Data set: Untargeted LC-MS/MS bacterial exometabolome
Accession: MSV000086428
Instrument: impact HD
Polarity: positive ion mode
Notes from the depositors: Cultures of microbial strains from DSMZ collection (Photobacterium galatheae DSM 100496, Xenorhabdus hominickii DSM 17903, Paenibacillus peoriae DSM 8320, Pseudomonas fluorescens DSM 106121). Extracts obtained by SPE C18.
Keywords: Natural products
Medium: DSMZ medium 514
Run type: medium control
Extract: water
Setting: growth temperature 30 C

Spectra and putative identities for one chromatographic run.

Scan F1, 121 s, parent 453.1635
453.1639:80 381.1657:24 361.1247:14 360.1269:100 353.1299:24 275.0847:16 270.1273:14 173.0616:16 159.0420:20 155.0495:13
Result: Level 4: C18H19F3N8O3 | [M+H]+.
Peaks: 173.0616: C8H10FO3+; 381.1657: C17H20F3N6O+ loss of CN2O2; 453.1639: precursor

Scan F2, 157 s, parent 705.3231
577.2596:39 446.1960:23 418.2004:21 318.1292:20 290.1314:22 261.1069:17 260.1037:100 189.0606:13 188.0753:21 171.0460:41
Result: Level 4: C37H42F2N6O6 | [M+H]+.
Peaks: 189.0606: C5H9N4O4+

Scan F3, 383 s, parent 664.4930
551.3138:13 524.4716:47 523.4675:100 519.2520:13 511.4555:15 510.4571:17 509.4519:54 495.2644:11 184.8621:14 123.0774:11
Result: phosphatidylethanolamine; PE 30:0; C35H70NO8P; [M+H]+.

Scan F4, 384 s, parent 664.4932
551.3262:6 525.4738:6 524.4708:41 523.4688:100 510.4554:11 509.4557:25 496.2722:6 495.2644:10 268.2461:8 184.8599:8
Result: Fragments are those of a phosphatidylethanolamine. Mass fits PE 30:0, C35H70NO8P, as [M+H]+.
Peaks: 509.4557: C32H61O4+ loss of C3H10NO4P; 523.4688: C33H63O4+ loss of C2H8NO4P

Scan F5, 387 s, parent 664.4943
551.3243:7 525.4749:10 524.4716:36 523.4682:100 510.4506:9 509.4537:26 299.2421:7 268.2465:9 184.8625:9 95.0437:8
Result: Fragments are those of a phosphatidylethanolamine. Mass fits PE 30:0, C35H70NO8P, as [M+H]+.
Peaks: 509.4537: C32H61O4+ loss of C3H10NO4P; 510.4506: C31H60NO4+ loss of C4H11O4P; 523.4682: C33H63O4+ loss of C2H8NO4P

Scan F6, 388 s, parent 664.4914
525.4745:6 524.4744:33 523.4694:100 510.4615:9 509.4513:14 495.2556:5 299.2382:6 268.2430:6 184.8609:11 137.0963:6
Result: Lipid: PE 30:0 (C35H70NO8P, [M+H]+).
Peaks: 137.0963: C9H13O+; 299.2382: C21H31O+; 523.4694: C33H63O4+ loss of C2H8NO4P

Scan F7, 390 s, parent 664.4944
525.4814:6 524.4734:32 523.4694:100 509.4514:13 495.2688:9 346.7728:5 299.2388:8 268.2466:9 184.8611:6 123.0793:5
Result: phosphatidylethanolamine; PE 30:0; C35H70NO8P; [M+H]+.
Peaks: 123.0793: C8H11O+; 299.2388: C21H31O+; 523.4694: C33H63O4+ loss of C2H8NO4P

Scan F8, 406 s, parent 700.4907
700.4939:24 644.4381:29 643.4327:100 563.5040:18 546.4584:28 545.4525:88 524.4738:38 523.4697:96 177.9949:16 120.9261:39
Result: Likely formula C36H72NO8P ([M+Na]+, ion C36H72NNaO8P+).
Ranked candidates for C36H72NO8P [M+Na]+: CCCCCCCCCCCCCCC(=O)OCC(COP(=O)(O)OCCNC)OC(=O)CCCCCCCCCCCCCC, p=0.30; CCCCCCCCCCCCCCCC(=O)OC(COC(=O)CCCCCCCCCCCCC)COP(=O)(O)OCCNC, p=0.06; CCCCCCCCCCCCCCCC(=O)OCC(COP(=O)(O)OCCNC)OC(=O)CCCCCCCCCCCCC, p=0.06; CCCCCCCCCCCCCCC(=O)OCC(COP(=O)(O)OCCCN)OC(=O)CCCCCCCCCCCCCC, p=0.03; not listed, p=0.55
Peaks: 643.4327: C33H65NaO8P+ loss of C3H7N; 700.4939: precursor

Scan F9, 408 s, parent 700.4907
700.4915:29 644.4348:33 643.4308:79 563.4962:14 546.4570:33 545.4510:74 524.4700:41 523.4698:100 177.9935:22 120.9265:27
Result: Likely formula C36H72NO8P ([M+Na]+, ion C36H72NNaO8P+).
Ranked candidates for C36H72NO8P [M+Na]+: CCCCCCCCCCCCCCC(=O)OCC(COP(=O)(O)OCCNC)OC(=O)CCCCCCCCCCCCCC, p=0.30; CCCCCCCCCCCCCCCC(=O)OC(COC(=O)CCCCCCCCCCCCC)COP(=O)(O)OCCNC, p=0.06; CCCCCCCCCCCCCCCC(=O)OCC(COP(=O)(O)OCCNC)OC(=O)CCCCCCCCCCCCC, p=0.06; CCCCCCCCCCCCCCC(=O)OCC(COP(=O)(O)OCCCN)OC(=O)CCCCCCCCCCCCCC, p=0.03; not listed, p=0.55
Peaks: 524.4700: C32H62NO4+ loss of C4H10NaO4P; 643.4308: C33H65NaO8P+ loss of C3H7N; 700.4915: precursor

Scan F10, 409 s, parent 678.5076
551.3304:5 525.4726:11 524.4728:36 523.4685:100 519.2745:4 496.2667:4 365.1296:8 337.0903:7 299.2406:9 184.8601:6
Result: Composition C36H73NO8P+; not identified further.
Peaks: 523.4685: C33H63O4+ loss of C3H10NO4P

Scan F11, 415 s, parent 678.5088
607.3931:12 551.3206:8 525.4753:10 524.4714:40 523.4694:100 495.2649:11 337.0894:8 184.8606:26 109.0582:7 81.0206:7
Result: Composition C36H73NO8P+; not identified further.
Peaks: 523.4694: C33H63O4+ loss of C3H10NO4P

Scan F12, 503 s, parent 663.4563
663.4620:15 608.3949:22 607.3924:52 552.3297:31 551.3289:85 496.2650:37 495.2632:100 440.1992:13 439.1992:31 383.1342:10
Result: Putatively Tris(2,4-di-tert-butylphenyl)phosphate (C42H63O4P, [M+H]+): CC(C)(C)c1ccc(OP(=O)(Oc2ccc(C(C)(C)C)cc2C(C)(C)C)Oc2ccc(C(C)(C)C)cc2C(C)(C)C)c(C(C)(C)C)c1.
Peaks: 495.2632: C30H40O4P+ loss of C12H24; 551.3289: C34H48O4P+ loss of C8H16; 607.3924: C38H56O4P+ loss of C4H8
